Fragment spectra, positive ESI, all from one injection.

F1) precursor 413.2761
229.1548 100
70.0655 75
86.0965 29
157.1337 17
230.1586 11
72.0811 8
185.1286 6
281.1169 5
Ion C20H37N4O5+, likely [M+H]+ of C20H36N4O5; structure open. Confidence 0.99. Observed at 165 s.
Assigned peaks: 229.1548 = C11H21N2O3+ loss of C9H16N2O2 | 185.1286 = C9H17N2O2+ | 157.1337 = C8H17N2O+ | 86.0965 = C5H12N+ | 72.0811 = C4H10N+ | 70.0655 = C4H8N+

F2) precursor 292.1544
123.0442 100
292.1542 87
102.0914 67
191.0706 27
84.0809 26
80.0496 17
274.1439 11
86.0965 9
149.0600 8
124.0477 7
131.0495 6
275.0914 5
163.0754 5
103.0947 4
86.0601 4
Composition C16H22NO4+; not identified further. Confidence 0.98. Observed at 166 s.
Assigned peaks: 292.1542 = C16H22NO4+ (precursor) | 274.1439 = C16H20NO3+ loss of H2O | 191.0706 = C11H11O3+ loss of C5H11NO | 163.0754 = C10H11O2+ loss of C6H11NO2 | 149.0600 = C9H9O2+ loss of C7H13NO2 | 131.0495 = C9H7O+ loss of C7H15NO3 | 123.0442 = C7H7O2+ loss of C9H15NO2 | 102.0914 = C5H12NO+ loss of C11H10O3 | 86.0965 = C5H12N+ | 86.0601 = C4H8NO+ | 84.0809 = C5H10N+ | 80.0496 = C5H6N+

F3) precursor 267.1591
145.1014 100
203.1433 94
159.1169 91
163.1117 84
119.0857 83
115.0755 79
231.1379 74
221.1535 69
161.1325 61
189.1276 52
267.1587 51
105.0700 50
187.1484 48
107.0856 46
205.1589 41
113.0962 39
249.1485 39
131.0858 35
Composition C15H23O4+; not identified further. Confidence 1.00. Observed at 168 s.
Assigned peaks: 267.1587 = C15H23O4+ (precursor) | 249.1485 = C15H21O3+ loss of H2O | 231.1379 = C15H19O2+ loss of 2 H2O | 221.1535 = C14H21O2+ loss of CH2O2 | 205.1589 = C14H21O+ loss of CH2O3 | 203.1433 = C14H19O+ loss of CH2O2 + H2O | 189.1276 = C13H17O+ loss of C2H6O3 | 187.1484 = C14H19+ loss of CH4O4 | 163.1117 = C11H15O+ loss of C4H8O3 | 161.1325 = C12H17+ loss of C3H6O4 | 159.1169 = C12H15+ loss of C3H8O4 | 145.1014 = C11H13+ loss of C4H10O4 | 131.0858 = C10H11+ loss of C5H12O4 | 119.0857 = C9H11+ loss of C6H12O4 | 115.0755 = C6H11O2+ loss of C9H12O2 | 113.0962 = C7H13O+ loss of C8H10O3 | 107.0856 = C8H11+ loss of C7H12O4 | 105.0700 = C8H9+ loss of C7H14O4

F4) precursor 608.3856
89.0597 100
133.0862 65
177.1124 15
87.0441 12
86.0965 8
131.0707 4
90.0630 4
Composition C26H58NO14+; not identified further. Confidence 0.99. Observed at 168 s.
Assigned peaks: 177.1124 = C8H17O4+ | 133.0862 = C6H13O3+ | 131.0707 = C6H11O3+ | 89.0597 = C4H9O2+ | 87.0441 = C4H7O2+

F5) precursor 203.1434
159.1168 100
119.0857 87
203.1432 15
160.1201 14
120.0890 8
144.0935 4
Composition C14H19O+; not identified further. Confidence 0.99. Observed at 169 s.
Assigned peaks: 203.1432 = C14H19O+ (precursor) | 159.1168 = C12H15+ loss of C2H4O | 119.0857 = C9H11+ loss of C5H8O

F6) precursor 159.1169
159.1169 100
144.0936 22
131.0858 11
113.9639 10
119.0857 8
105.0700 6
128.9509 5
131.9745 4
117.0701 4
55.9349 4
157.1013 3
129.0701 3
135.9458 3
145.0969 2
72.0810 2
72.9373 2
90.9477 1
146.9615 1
Composition C12H15+; not identified further. May be an in-source fragment. Confidence 0.97. Observed at 169 s.
Assigned peaks: 159.1169 = C12H15+ (precursor) | 144.0936 = C11H12+• | 131.0858 = C10H11+ loss of C2H4 | 129.0701 = C10H9+ loss of C2H6 | 119.0857 = C9H11+ loss of C3H4 | 117.0701 = C9H9+ loss of C3H6 | 105.0700 = C8H9+ loss of C4H6

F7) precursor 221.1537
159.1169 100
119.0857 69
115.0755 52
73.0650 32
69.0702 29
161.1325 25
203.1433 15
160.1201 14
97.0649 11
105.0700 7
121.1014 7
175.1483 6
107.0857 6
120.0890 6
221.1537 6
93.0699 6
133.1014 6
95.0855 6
Composition C14H21O2+; not identified further. Confidence 1.00. Observed at 169 s.
Assigned peaks: 221.1537 = C14H21O2+ (precursor) | 203.1433 = C14H19O+ loss of H2O | 175.1483 = C13H19+ loss of CH2O2 | 161.1325 = C12H17+ loss of C2H4O2 | 159.1169 = C12H15+ loss of C2H6O2 | 133.1014 = C10H13+ loss of C4H8O2 | 121.1014 = C9H13+ loss of C5H8O2 | 119.0857 = C9H11+ loss of C5H10O2 | 115.0755 = C6H11O2+ loss of C8H10 | 107.0857 = C8H11+ loss of C6H10O2 | 105.0700 = C8H9+ loss of C6H12O2 | 97.0649 = C6H9O+ loss of C8H12O | 95.0855 = C7H11+ loss of C7H10O2 | 93.0699 = C7H9+ loss of C7H12O2 | 73.0650 = C4H9O+ loss of C10H12O | 69.0702 = C5H9+ loss of C9H12O2

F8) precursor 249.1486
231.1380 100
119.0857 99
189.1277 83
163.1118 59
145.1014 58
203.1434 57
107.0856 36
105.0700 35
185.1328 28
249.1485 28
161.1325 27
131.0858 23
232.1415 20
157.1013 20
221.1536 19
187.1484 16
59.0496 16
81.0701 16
Composition C15H21O3+; not identified further. Confidence 1.00. Possibly an in-source product of F3. Observed at 170 s.
Assigned peaks: 249.1485 = C15H21O3+ (precursor) | 231.1380 = C15H19O2+ loss of H2O | 221.1536 = C14H21O2+ loss of CO | 203.1434 = C14H19O+ loss of CH2O2 | 189.1277 = C13H17O+ loss of C2H4O2 | 187.1484 = C14H19+ loss of CH2O3 | 185.1328 = C14H17+ loss of CH2O2 + H2O | 163.1118 = C11H15O+ loss of C4H6O2 | 161.1325 = C12H17+ loss of C3H4O3 | 157.1013 = C12H13+ loss of C3H8O3 | 145.1014 = C11H13+ loss of C4H8O3 | 131.0858 = C10H11+ loss of C5H10O3 | 119.0857 = C9H11+ loss of C6H10O3 | 107.0856 = C8H11+ loss of C7H10O3 | 105.0700 = C8H9+ loss of C7H12O3 | 81.0701 = C6H9+ loss of C9H12O3 | 59.0496 = C3H7O+ loss of C12H14O2

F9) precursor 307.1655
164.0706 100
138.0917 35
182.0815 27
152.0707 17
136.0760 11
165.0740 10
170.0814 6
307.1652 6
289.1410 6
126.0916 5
Composition C16H23N2O4+; not identified further. Confidence 0.99. Observed at 170 s.
Assigned peaks: 307.1652 = C16H23N2O4+ (precursor) | 182.0815 = C9H12NO3+ loss of C7H11NO | 170.0814 = C8H12NO3+ loss of C8H11NO | 164.0706 = C9H10NO2+ loss of C7H13NO2 | 152.0707 = C8H10NO2+ loss of C8H13NO2 | 138.0917 = C8H12NO+ loss of C8H11NO3 | 136.0760 = C8H10NO+ loss of C8H13NO3 | 126.0916 = C7H12NO+ loss of C9H11NO3

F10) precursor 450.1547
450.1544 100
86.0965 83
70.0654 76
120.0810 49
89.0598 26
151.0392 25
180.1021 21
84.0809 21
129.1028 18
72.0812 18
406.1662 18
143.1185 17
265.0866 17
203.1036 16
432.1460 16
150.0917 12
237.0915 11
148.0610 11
Ion C25H24NO7+, likely [M+H]+ of C25H23NO7; structure open. Confidence 0.75. Observed at 171 s.
Assigned peaks: 450.1544 = C25H24NO7+ (precursor) | 432.1460 = C25H22NO6+ loss of H2O | 406.1662 = C24H24NO5+ loss of CO2 | 265.0866 = C17H13O3+ loss of C8H11NO4 | 237.0915 = C16H13O2+ | 180.1021 = C10H14NO2+ | 151.0392 = C8H7O3+ | 150.0917 = C9H12NO+ | 148.0610 = C5H10NO4+ | 120.0810 = C8H10N+ | 86.0965 = C5H12N+ | 84.0809 = C5H10N+ | 72.0812 = C4H10N+ | 70.0654 = C4H8N+

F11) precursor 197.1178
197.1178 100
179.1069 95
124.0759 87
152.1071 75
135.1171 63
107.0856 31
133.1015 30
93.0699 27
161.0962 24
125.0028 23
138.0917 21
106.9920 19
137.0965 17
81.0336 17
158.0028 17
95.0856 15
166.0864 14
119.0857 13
Composition C11H17O3+; not identified further. Confidence 0.92. Observed at 172 s.
Assigned peaks: 197.1178 = C11H17O3+ (precursor) | 179.1069 = C11H15O2+ loss of H2O | 161.0962 = C11H13O+ loss of 2 H2O | 137.0965 = C9H13O+ loss of C2H4O2 | 135.1171 = C10H15+ loss of CH2O3 | 133.1015 = C10H13+ loss of CH2O2 + H2O | 119.0857 = C9H11+ loss of C2H6O3 | 107.0856 = C8H11+ loss of C3H6O3 | 95.0856 = C7H11+ loss of C4H6O3 | 93.0699 = C7H9+ loss of C4H8O3 | 81.0336 = C5H5O+ loss of C6H12O2
Chance of each structure for C11H16O3 [M+H]+: Loliolide, CC1(C)CC(O)CC2(C)OC(=O)C=C12: 19% | not listed: 81%

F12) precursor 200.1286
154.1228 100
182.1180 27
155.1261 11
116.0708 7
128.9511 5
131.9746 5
Ion C10H18NO3+, likely [M+H]+ of C10H17NO3; structure open. Confidence 0.76. Observed at 172 s.
Assigned peaks: 182.1180 = C10H16NO2+ loss of H2O | 154.1228 = C9H16NO+ loss of CH2O2 | 116.0708 = C5H10NO2+ loss of C5H8O

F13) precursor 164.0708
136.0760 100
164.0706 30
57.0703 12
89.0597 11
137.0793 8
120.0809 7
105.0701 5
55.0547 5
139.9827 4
Composition C9H10NO2+; not identified further. Confidence 0.95. Observed at 173 s.
Assigned peaks: 164.0706 = C9H10NO2+ (precursor) | 136.0760 = C8H10NO+ loss of CO | 120.0809 = C8H10N+ loss of CO2 | 105.0701 = C8H9+ loss of CHNO2 | 55.0547 = C4H7+ loss of C5H3NO2

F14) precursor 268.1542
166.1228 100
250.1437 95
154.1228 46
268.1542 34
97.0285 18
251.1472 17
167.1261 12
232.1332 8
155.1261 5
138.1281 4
Composition C14H22NO4+; not identified further. Confidence 0.99. Observed at 174 s.
Assigned peaks: 268.1542 = C14H22NO4+ (precursor) | 250.1437 = C14H20NO3+ loss of H2O | 232.1332 = C14H18NO2+ loss of 2 H2O | 166.1228 = C10H16NO+ loss of C4H6O3 | 154.1228 = C9H16NO+ loss of C5H6O3 | 138.1281 = C9H16N+ loss of C5H6O4 | 97.0285 = C5H5O2+ loss of C9H17NO2

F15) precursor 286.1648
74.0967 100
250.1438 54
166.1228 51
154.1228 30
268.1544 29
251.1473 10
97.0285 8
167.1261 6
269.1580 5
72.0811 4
Ion C14H24NO5+, likely [M+H]+ of C14H23NO5; structure open. Confidence 0.92. Observed at 174 s.
Assigned peaks: 268.1544 = C14H22NO4+ loss of H2O | 250.1438 = C14H20NO3+ loss of 2 H2O | 166.1228 = C10H16NO+ loss of C4H8O4 | 154.1228 = C9H16NO+ loss of C5H8O4 | 97.0285 = C5H5O2+ loss of C9H19NO3 | 74.0967 = C4H12N+ | 72.0811 = C4H10N+

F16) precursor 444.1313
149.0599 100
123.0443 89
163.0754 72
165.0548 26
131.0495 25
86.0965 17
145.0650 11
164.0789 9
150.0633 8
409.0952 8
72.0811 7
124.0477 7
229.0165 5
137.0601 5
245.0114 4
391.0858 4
Ion C19H26NO9S+, likely [M+NH4]+ of C19H22O9S; structure open. Class: Diarylheptanoids. Confidence 0.98. Observed at 175 s.
Assigned peaks: 409.0952 = C19H21O8S+ loss of H2O + NH3 | 391.0858 = C19H19O7S+ loss of 2 H2O + NH3 | 245.0114 = C9H9O6S+ loss of C10H17NO3 | 229.0165 = C9H9O5S+ | 165.0548 = C9H9O3+ | 163.0754 = C10H11O2+ | 149.0599 = C9H9O2+ | 145.0650 = C10H9O+ | 137.0601 = C8H9O2+ | 131.0495 = C9H7O+ | 123.0443 = C7H7O2+

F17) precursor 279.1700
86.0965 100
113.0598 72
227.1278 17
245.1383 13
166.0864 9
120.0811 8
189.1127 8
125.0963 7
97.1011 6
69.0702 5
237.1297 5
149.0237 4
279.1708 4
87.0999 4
Ion C15H23N2O3+, likely [M+H]+ of C15H22N2O3; structure open. Confidence 0.97. Observed at 175 s.
Assigned peaks: 279.1708 = C15H23N2O3+ (precursor) | 166.0864 = C9H12NO2+ loss of C6H11NO | 149.0237 = C8H5O3+ loss of C7H18N2 | 125.0963 = C8H13O+ loss of C7H10N2O2 | 120.0811 = C8H10N+ loss of C7H13NO3 | 113.0598 = C6H9O2+ loss of C9H14N2O | 97.1011 = C7H13+ loss of C8H10N2O3 | 86.0965 = C5H12N+ loss of C10H11NO3 | 69.0702 = C5H9+
Chance of each structure for C15H22N2O3 [M+H]+: H-Leu-Phe-OH, CC(C)CC(N)C(=O)NC(Cc1ccccc1)C(=O)O: 6% | H-Ile-Phe, CCC(C)C(N)C(=O)NC(Cc1ccccc1)C(=O)O: 4% | not listed: 90%

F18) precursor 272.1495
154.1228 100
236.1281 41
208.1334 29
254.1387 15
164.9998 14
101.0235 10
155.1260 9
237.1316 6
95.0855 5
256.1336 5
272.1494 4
Ion C13H22NO5+, likely [M+H]+ of C13H21NO5; structure open. Confidence 0.97. Observed at 176 s.
Assigned peaks: 272.1494 = C13H22NO5+ (precursor) | 254.1387 = C13H20NO4+ loss of H2O | 236.1281 = C13H18NO3+ loss of 2 H2O | 208.1334 = C12H18NO2+ loss of CH2O2 + H2O | 154.1228 = C9H16NO+ loss of C4H6O4 | 101.0235 = C4H5O3+ loss of C9H17NO2 | 95.0855 = C7H11+ loss of C6H11NO5
Chance of each structure for C13H21NO5 [M+H]+: O=C(O)CCC(=O)NCC1(CC(=O)O)CCCCC1 (in silico): 20% | not listed: 80%

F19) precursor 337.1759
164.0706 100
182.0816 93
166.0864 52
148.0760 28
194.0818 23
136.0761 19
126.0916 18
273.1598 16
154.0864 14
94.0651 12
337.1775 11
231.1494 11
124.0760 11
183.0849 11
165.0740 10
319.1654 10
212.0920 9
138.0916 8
Ion C17H25N2O5+, likely [M+H]+ of C17H24N2O5; structure open. Confidence 0.81. Observed at 177 s.
Assigned peaks: 337.1775 = C17H25N2O5+ (precursor) | 319.1654 = C17H23N2O4+ loss of H2O | 273.1598 = C16H21N2O2+ loss of CH2O2 + H2O | 231.1494 = C14H19N2O+ loss of C3H6O4 | 212.0920 = C10H14NO4+ loss of C7H11NO | 194.0818 = C10H12NO3+ loss of C7H13NO2 | 182.0816 = C9H12NO3+ loss of C8H13NO2 | 166.0864 = C9H12NO2+ loss of C8H13NO3 | 164.0706 = C9H10NO2+ loss of C8H15NO3 | 154.0864 = C8H12NO2+ loss of C9H13NO3 | 148.0760 = C9H10NO+ loss of C8H15NO4 | 138.0916 = C8H12NO+ loss of C9H13NO4 | 136.0761 = C8H10NO+ | 126.0916 = C7H12NO+ | 124.0760 = C7H10NO+ | 94.0651 = C6H8N+

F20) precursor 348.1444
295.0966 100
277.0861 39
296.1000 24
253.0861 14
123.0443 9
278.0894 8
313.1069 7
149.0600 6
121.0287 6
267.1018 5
Ion C18H22NO6+, likely [M+NH4]+ of C18H18O6; structure open. Confidence 0.98. Observed at 178 s.
Assigned peaks: 313.1069 = C18H17O5+ loss of H2O + NH3 | 295.0966 = C18H15O4+ loss of 2 H2O + NH3 | 277.0861 = C18H13O3+ loss of H9NO3 | 267.1018 = C17H15O3+ loss of CH7NO3 | 253.0861 = C16H13O3+ loss of C2H9NO3 | 149.0600 = C9H9O2+ loss of C9H13NO4 | 123.0443 = C7H7O2+ | 121.0287 = C7H5O2+
Chance of each structure for C18H18O6 [M+NH4]+: O=C(O)CCc1ccc(Oc2cc(CCC(=O)O)ccc2O)cc1: 9% | O=C(O)CCc1ccc(O)c(-c2cc(CCC(=O)O)ccc2O)c1: 8% | O=C(O)CC(c1cccc(O)c1)C(CC(=O)O)c1cccc(O)c1 (in silico): 3% | not listed: 80%

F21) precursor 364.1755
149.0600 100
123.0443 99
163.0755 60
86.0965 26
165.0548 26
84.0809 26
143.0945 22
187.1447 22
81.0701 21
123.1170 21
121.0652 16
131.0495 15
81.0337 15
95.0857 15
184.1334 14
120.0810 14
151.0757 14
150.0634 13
Composition C19H26NO6+; not identified further. Confidence 0.99. Observed at 179 s.
Assigned peaks: 184.1334 = C10H18NO2+ loss of C9H8O4 | 165.0548 = C9H9O3+ loss of C10H17NO3 | 163.0755 = C10H11O2+ | 151.0757 = C9H11O2+ | 149.0600 = C9H9O2+ | 131.0495 = C9H7O+ | 123.1170 = C9H15+ | 123.0443 = C7H7O2+ | 121.0652 = C8H9O+ | 95.0857 = C7H11+ | 81.0701 = C6H9+ | 81.0337 = C5H5O+

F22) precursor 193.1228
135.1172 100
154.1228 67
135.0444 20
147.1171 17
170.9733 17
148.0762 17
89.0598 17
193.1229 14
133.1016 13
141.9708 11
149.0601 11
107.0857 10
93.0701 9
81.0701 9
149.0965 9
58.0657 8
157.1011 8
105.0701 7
Composition C12H17O2+; not identified further. Confidence 0.92. Observed at 180 s.
Assigned peaks: 193.1229 = C12H17O2+ (precursor) | 157.1011 = C12H13+ loss of 2 H2O | 149.0965 = C10H13O+ loss of C2H4O | 149.0601 = C9H9O2+ loss of C3H8 | 147.1171 = C11H15+ loss of CH2O2 | 135.1172 = C10H15+ loss of C2H2O2 | 135.0444 = C8H7O2+ loss of C4H10 | 133.1016 = C10H13+ loss of C2H4O2 | 107.0857 = C8H11+ loss of C4H6O2 | 105.0701 = C8H9+ loss of C4H8O2 | 93.0701 = C7H9+ loss of C5H8O2 | 81.0701 = C6H9+ loss of C6H8O2

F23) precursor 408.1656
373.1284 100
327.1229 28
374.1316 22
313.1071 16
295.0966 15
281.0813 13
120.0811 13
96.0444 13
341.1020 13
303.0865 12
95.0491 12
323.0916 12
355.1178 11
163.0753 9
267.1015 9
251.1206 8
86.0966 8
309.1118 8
Ion C20H26NO8+, likely [M+NH4]+ of C20H22O8; structure open. Confidence 0.96. Observed at 180 s.
Assigned peaks: 373.1284 = C20H21O7+ loss of H2O + NH3 | 355.1178 = C20H19O6+ loss of 2 H2O + NH3 | 341.1020 = C19H17O6+ loss of CH9NO2 | 327.1229 = C19H19O5+ loss of CH7NO3 | 323.0916 = C19H15O5+ loss of CH11NO3 | 313.1071 = C18H17O5+ loss of C2H9NO3 | 309.1118 = C19H17O4+ loss of CH9NO4 | 303.0865 = C16H15O6+ loss of C4H11NO2 | 295.0966 = C18H15O4+ loss of C2H11NO4 | 281.0813 = C17H13O4+ loss of C3H13NO4 | 267.1015 = C17H15O3+ loss of C3H11NO5 | 163.0753 = C10H11O2+ | 95.0491 = C6H7O+

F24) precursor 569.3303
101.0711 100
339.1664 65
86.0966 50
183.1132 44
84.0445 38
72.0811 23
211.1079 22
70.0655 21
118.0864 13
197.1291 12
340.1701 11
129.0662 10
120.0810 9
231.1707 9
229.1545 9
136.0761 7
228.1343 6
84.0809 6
Ion C26H45N6O8+, likely [M+H]+ of C26H44N6O8; structure open. Confidence 0.93. Observed at 181 s.
Assigned peaks: 339.1664 = C15H23N4O5+ | 231.1707 = C11H23N2O3+ | 229.1545 = C11H21N2O3+ | 228.1343 = C10H18N3O3+ | 211.1079 = C10H15N2O3+ | 197.1291 = C10H17N2O2+ | 183.1132 = C9H15N2O2+ | 136.0761 = C8H10NO+ | 129.0662 = C5H9N2O2+ | 120.0810 = C8H10N+ | 118.0864 = C5H12NO2+ | 101.0711 = C4H9N2O+ | 86.0966 = C5H12N+ | 84.0809 = C5H10N+ | 84.0445 = C4H6NO+ | 72.0811 = C4H10N+ | 70.0655 = C4H8N+
Chance of each structure for C26H44N6O8 [M+H]+: CCC(C)C(NC(=O)C(CCC(N)=O)NC(=O)C(NC(=O)C1CCC(=O)N1)C(C)C)C(=O)NC(C(=O)O)C(C)C (in silico): 6% | CC(C)CC(NC(=O)C(CCC(N)=O)NC(=O)C(NC(=O)C1CCC(=O)N1)C(C)C)C(=O)NC(C(=O)O)C(C)C (in silico): 5% | not listed: 89%

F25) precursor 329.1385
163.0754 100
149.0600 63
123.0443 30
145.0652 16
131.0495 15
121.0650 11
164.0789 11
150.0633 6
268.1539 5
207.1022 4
Composition C19H21O5+; not identified further. Confidence 1.00. Observed at 182 s.
Assigned peaks: 207.1022 = C12H15O3+ loss of C7H6O2 | 163.0754 = C10H11O2+ loss of C9H10O3 | 149.0600 = C9H9O2+ loss of C10H12O3 | 145.0652 = C10H9O+ loss of C9H12O4 | 131.0495 = C9H7O+ loss of C10H14O4 | 123.0443 = C7H7O2+ | 121.0650 = C8H9O+
Chance of each structure: 1,7-bis(3,4-dihydroxyphenyl)-6-hydroxyheptan-3-one, O=C(CCc1ccc(O)c(O)c1)CCC(O)Cc1ccc(O)c(O)c1 as [M+H-H2O]+: 29% | Hirsutanonol, O=C(CCc1ccc(O)c(O)c1)CC(O)CCc1ccc(O)c(O)c1 as [M+H-H2O]+: 10% | hirsutanone, O=C(C=CCCc1ccc(O)c(O)c1)CCc1ccc(O)c(O)c1 as [M+H]+: 5% | not listed: 56%

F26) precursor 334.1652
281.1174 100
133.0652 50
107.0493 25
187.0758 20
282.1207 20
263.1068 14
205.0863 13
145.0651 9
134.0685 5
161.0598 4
Ion C18H24NO5+, likely [M+NH4]+ of C18H20O5; structure open. Confidence 0.97. Observed at 183 s.
Assigned peaks: 281.1174 = C18H17O3+ loss of 2 H2O + NH3 | 263.1068 = C18H15O2+ loss of H9NO3 | 205.0863 = C12H13O3+ loss of C6H11NO2 | 187.0758 = C12H11O2+ loss of C6H13NO3 | 161.0598 = C10H9O2+ loss of C8H15NO3 | 145.0651 = C10H9O+ loss of C8H15NO4 | 133.0652 = C9H9O+ | 107.0493 = C7H7O+

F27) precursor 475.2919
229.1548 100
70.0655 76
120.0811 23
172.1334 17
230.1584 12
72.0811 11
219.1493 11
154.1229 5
Composition C25H39N4O5+; not identified further. Confidence 1.00. Observed at 184 s.
Assigned peaks: 229.1548 = C11H21N2O3+ | 219.1493 = C13H19N2O+ | 172.1334 = C9H18NO2+ | 154.1229 = C9H16NO+ | 120.0811 = C8H10N+ | 72.0811 = C4H10N+ | 70.0655 = C4H8N+

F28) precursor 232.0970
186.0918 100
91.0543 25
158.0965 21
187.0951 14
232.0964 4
Ion C13H14NO3+, likely [M+H]+ of C13H13NO3; structure open. Confidence 0.89. Observed at 184 s.
Assigned peaks: 232.0964 = C13H14NO3+ (precursor) | 186.0918 = C12H12NO+ loss of CH2O2 | 158.0965 = C11H12N+ loss of C2H2O3 | 91.0543 = C7H7+ loss of C6H7NO3

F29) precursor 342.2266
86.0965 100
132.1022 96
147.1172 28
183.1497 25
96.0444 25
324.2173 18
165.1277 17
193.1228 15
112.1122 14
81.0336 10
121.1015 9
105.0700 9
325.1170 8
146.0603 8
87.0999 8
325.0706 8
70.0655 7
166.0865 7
Ion C18H32NO5+, likely [M+H]+ of C18H31NO5; structure open. Confidence 0.95. Observed at 185 s.
Assigned peaks: 324.2173 = C18H30NO4+ loss of H2O | 193.1228 = C12H17O2+ loss of C6H15NO3 | 166.0865 = C9H12NO2+ loss of C9H20O3 | 165.1277 = C11H17O+ loss of C7H15NO4 | 147.1172 = C11H15+ loss of C7H17NO5 | 146.0603 = C9H8NO+ loss of C9H24O4 | 132.1022 = C6H14NO2+ | 121.1015 = C9H13+ | 112.1122 = C7H14N+ | 105.0700 = C8H9+ | 96.0444 = C5H6NO+ | 86.0965 = C5H12N+ | 81.0336 = C5H5O+ | 70.0655 = C4H8N+
